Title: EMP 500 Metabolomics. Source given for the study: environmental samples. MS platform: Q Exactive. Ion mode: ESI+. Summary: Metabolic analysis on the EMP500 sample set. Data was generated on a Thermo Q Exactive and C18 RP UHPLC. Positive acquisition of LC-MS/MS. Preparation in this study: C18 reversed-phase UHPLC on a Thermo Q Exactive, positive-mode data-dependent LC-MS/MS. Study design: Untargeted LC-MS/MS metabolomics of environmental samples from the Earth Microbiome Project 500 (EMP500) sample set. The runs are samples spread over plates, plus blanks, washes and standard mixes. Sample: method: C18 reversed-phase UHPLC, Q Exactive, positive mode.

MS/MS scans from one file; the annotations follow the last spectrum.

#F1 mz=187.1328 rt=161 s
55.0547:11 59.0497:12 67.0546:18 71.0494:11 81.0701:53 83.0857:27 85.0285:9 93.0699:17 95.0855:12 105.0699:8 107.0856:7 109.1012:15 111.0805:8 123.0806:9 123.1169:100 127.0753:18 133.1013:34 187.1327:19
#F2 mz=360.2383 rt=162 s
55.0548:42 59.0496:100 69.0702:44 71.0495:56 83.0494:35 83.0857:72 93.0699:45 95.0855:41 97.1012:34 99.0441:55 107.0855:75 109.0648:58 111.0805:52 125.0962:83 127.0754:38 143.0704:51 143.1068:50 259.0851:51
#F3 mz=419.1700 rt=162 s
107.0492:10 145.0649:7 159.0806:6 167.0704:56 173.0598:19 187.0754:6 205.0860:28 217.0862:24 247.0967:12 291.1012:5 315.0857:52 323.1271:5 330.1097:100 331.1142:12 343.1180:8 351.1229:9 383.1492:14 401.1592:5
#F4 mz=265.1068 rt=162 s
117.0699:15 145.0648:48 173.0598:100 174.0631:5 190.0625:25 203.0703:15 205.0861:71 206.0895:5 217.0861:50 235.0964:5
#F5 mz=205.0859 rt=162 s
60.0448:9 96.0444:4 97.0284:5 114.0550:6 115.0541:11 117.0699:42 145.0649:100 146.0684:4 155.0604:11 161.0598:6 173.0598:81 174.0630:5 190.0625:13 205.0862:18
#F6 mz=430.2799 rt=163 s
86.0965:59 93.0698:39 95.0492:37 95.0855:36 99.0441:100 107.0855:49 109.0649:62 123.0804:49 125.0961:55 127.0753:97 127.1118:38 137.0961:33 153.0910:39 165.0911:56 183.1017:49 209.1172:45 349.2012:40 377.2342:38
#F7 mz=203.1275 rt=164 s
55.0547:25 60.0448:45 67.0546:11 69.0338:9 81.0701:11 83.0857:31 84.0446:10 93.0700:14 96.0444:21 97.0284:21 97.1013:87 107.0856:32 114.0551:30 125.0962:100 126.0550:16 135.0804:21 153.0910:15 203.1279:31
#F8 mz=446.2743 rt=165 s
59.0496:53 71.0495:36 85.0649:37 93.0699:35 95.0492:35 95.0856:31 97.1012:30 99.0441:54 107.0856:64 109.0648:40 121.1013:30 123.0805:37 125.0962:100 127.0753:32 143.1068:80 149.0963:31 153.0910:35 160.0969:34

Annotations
F1 (187.1328): Likely formula C10H18O3 ([M+H]+, ion C10H19O3+).
F2 (360.2383): Likely formula C18H30O6 ([M+NH4]+, ion C18H34NO6+).
F3 (419.1700): Level 3: C22H26O8 | [M+H]+ | syringaresinol or isomer | COc1cc(C2OCC3C(c4cc(OC)c(O)c(OC)c4)OCC23)cc(OC)c1O
F4 (265.1068): Composition C14H17O5+; not identified further.
F5 (205.0859): Composition C12H13O3+; not identified further.
F6 (430.2799): Composition C22H40NO7+; not identified further. This ion alone may not settle the call.
F7 (203.1275): Composition C10H19O4+; not identified further.
F8 (446.2743): Composition C22H40NO8+; not identified further.
